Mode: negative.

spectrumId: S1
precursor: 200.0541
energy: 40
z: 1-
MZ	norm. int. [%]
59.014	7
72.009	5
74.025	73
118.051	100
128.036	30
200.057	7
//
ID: Composition C6H11NNaO5-; not identified further. This ion alone may not settle the call. Retention 266 s.

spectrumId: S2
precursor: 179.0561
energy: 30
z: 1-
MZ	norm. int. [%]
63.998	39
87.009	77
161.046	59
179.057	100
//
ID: Likely formula C6H12O6 ([M-H]-, ion C6H11O6-). Retention 250 s.
Structure candidates for C6H12O6 [M-H]-, most likely first: 36% myo-Inositol, OC1C(O)C(O)C(O)C(O)C1O; 4% 3-deoxy-arabino-hexonic acid, O=C(O)C(O)CC(O)C(O)CO; 60% not listed

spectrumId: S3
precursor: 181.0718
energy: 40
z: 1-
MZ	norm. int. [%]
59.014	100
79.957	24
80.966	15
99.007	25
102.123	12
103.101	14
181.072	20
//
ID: Composition C6H13O6-; not identified further. Retention 259 s.
Structure candidates, most likely first: 17% Mannitol, OCC(O)C(O)C(O)C(O)CO as [M-H]-; 3% 3,3-dimethoxypropane-1,2-diol, COC(OC)C(O)CO as [M+HCOO]-; 80% not listed

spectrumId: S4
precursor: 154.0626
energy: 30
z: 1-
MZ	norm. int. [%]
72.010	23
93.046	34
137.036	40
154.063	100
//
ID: Composition C6H8N3O2-; not identified further. Class: Carboxylic acids and derivatives. Retention 264 s.

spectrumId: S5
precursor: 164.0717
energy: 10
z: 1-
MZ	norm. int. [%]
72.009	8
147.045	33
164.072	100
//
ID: [M-H]- of C9H11NO2: Phenylalanine, NC(Cc1ccccc1)C(=O)O, or an isomer much like it. Retention 218 s.
Structure candidates for C9H11NO2 [M-H]-, most likely first: 48% Phenylalanine, NC(Cc1ccccc1)C(=O)O; 52% not listed

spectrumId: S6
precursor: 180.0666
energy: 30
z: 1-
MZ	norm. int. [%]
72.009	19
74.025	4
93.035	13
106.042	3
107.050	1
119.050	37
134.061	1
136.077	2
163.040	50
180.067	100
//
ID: Tyrosine, C9H11NO3, [M-H]-, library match (level 2). SMILES c1cc(O)ccc1CC(N)C(=O)O Regioisomers cannot be ruled out by MS2. Retention 195 s.

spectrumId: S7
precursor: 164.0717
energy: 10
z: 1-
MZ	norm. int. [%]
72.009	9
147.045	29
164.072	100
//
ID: [M-H]- of C9H11NO2: Phenylalanine, NC(Cc1ccccc1)C(=O)O, or an isomer much like it. Class: Carboxylic acids and derivatives. Retention 223 s.
Structure candidates for C9H11NO2 [M-H]-, most likely first: 48% Phenylalanine, NC(Cc1ccccc1)C(=O)O; 52% not listed

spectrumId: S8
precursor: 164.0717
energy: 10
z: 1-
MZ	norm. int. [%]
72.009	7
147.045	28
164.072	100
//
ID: [M-H]- of C9H11NO2: Phenylalanine, NC(Cc1ccccc1)C(=O)O, or an isomer much like it. Retention 229 s.
Structure candidates for C9H11NO2 [M-H]-, most likely first: 48% Phenylalanine, NC(Cc1ccccc1)C(=O)O; 52% not listed

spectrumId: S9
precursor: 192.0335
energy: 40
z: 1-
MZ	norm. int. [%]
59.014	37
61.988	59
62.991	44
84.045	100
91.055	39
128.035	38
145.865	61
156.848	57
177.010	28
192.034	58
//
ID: Composition C6H10NO4S-; not identified further. Class: Carboxylic acids and derivatives. Retention 210 s.

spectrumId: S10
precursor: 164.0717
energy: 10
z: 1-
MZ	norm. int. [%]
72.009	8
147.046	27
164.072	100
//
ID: [M-H]- of C9H11NO2: Phenylalanine, NC(Cc1ccccc1)C(=O)O, or an isomer much like it. Retention 191 s.
Structure candidates for C9H11NO2 [M-H]-, most likely first: 48% Phenylalanine, NC(Cc1ccccc1)C(=O)O; 52% not listed

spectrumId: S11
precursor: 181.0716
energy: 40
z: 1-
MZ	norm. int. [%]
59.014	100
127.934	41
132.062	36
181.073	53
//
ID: Likely formula C6H14O6 ([M-H]-, ion C6H13O6-). Retention 241 s.
Structure candidates for C6H14O6 [M-H]-, most likely first: 36% Mannitol, OCC(O)C(O)C(O)C(O)CO; 64% not listed

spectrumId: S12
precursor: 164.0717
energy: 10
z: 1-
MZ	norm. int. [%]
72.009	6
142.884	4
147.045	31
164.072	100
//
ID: Likely formula C9H11NO2 ([M-H]-, ion C9H10NO2-). Retention 239 s.
Structure candidates for C9H11NO2 [M-H]-, most likely first: 15% Phenylalanine, NC(Cc1ccccc1)C(=O)O; 85% not listed

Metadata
Mass spectrometer: Thermo Orbitrap Exploris 120
Run type: pooled QC
Run details: material: Colon; chromatography: HILIC; Atlantis Premier BEH Z-HILIC Column (2.1 × 100 mm, 1.7 μm)
Project: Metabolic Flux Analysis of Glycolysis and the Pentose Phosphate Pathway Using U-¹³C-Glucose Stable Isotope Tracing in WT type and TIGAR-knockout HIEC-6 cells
